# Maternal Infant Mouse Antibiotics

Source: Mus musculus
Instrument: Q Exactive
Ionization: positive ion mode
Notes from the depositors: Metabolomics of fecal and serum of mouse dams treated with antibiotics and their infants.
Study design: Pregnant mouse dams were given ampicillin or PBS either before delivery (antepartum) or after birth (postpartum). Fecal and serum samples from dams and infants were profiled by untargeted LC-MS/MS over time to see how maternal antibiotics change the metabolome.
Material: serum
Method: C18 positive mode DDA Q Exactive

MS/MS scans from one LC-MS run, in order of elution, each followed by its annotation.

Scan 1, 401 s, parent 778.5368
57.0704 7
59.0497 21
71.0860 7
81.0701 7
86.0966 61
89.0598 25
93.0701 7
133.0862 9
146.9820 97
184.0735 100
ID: Composition C42H78NNaO8P+; not identified further. Likely class: Glycerophospholipids. Another ion of the same compound would help confirm this. Confidence 0.93.
Assigned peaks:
  m/z 146.9820 C2H5NaO4P+
  m/z 93.0701 C7H9+
  m/z 86.0966 C5H12N+
  m/z 81.0701 C6H9+
  m/z 71.0860 C5H11+
  m/z 59.0497 C3H7O+
  m/z 57.0704 C4H9+

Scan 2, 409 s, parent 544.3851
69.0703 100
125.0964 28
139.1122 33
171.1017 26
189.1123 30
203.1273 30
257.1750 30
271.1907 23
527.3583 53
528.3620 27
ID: Composition C29H54NO8+; not identified further. Confidence 0.96.
Assigned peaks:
  m/z 527.3583 C29H51O8+ (NH3 lost)
  m/z 271.1907 C15H27O4+
  m/z 257.1750 C14H25O4+
  m/z 203.1273 C10H19O4+
  m/z 189.1123 C9H17O4+
  m/z 171.1017 C9H15O3+
  m/z 139.1122 C9H15O+
  m/z 125.0964 C8H13O+
  m/z 69.0703 C5H9+

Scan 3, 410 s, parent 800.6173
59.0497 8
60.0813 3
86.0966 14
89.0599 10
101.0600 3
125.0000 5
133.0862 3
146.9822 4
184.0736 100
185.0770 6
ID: Ion C45H87NO8P+, likely [M+H]+ of C45H86NO8P; structure open. Likely class: Glycerophospholipids. Confidence 0.94.
Assigned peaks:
  m/z 184.0736 C5H15NO4P+
  m/z 125.0000 C2H6O4P+
  m/z 86.0966 C5H12N+
  m/z 59.0497 C3H7O+

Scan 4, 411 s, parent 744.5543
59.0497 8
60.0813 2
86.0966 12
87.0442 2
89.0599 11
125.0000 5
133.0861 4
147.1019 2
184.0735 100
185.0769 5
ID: Composition C41H79NO8P+; not identified further. Likely class: Glycerophospholipids. Confidence 0.97.
Assigned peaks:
  m/z 184.0735 C5H15NO4P+
  m/z 125.0000 C2H6O4P+
  m/z 86.0966 C5H12N+
  m/z 59.0497 C3H7O+

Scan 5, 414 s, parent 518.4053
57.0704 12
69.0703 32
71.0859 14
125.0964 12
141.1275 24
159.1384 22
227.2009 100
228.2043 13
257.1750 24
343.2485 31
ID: Ion C28H56NO7+, likely [M+NH4]+ of C28H52O7; structure open. Likely class: Fatty Acyls. Confidence 1.00.
Possible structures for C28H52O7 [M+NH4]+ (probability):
  CCCCCCCCC(=O)OCC(C)(C)COC(=O)CCCCCCCC(=O)OCC(C)(C)CO (in silico) (0.15)
  something else (0.85)
Assigned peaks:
  m/z 343.2485 C19H35O5+
  m/z 257.1750 C14H25O4+
  m/z 227.2009 C14H27O2+
  m/z 159.1384 C9H19O2+
  m/z 141.1275 C9H17O+
  m/z 125.0964 C8H13O+
  m/z 71.0859 C5H11+
  m/z 69.0703 C5H9+
  m/z 57.0704 C4H9+

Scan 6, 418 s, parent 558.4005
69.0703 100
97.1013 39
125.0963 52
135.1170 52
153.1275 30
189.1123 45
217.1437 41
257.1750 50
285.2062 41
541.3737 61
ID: Ion C30H56NO8+, likely [M+NH4]+ of C30H52O8; structure open. Confidence 0.94.
Assigned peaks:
  m/z 541.3737 C30H53O8+ (NH3 lost)
  m/z 285.2062 C16H29O4+
  m/z 257.1750 C14H25O4+
  m/z 217.1437 C11H21O4+
  m/z 189.1123 C9H17O4+
  m/z 153.1275 C10H17O+
  m/z 135.1170 C10H15+
  m/z 125.0963 C8H13O+
  m/z 97.1013 C7H13+
  m/z 69.0703 C5H9+

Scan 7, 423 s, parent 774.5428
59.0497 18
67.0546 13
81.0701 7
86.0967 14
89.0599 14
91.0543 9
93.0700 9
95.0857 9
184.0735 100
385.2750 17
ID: Composition C45H77NO7P+; not identified further. Likely class: Glycerophospholipids. Confidence 0.98.
Assigned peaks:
  m/z 385.2750 C25H37O3+
  m/z 184.0735 C5H15NO4P+
  m/z 95.0857 C7H11+
  m/z 93.0700 C7H9+
  m/z 91.0543 C7H7+
  m/z 86.0967 C5H12N+
  m/z 81.0701 C6H9+
  m/z 67.0546 C5H7+
  m/z 59.0497 C3H7O+

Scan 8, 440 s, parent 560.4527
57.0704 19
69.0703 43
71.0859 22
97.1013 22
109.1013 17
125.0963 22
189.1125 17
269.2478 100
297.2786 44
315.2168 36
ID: Ion C31H62NO7+, likely [M+NH4]+ of C31H58O7; structure open. Confidence 0.99.
Assigned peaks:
  m/z 315.2168 C17H31O5+
  m/z 297.2786 C19H37O2+
  m/z 269.2478 C17H33O2+
  m/z 189.1125 C9H17O4+
  m/z 125.0963 C8H13O+
  m/z 109.1013 C8H13+
  m/z 97.1013 C7H13+
  m/z 71.0859 C5H11+
  m/z 69.0703 C5H9+
  m/z 57.0704 C4H9+
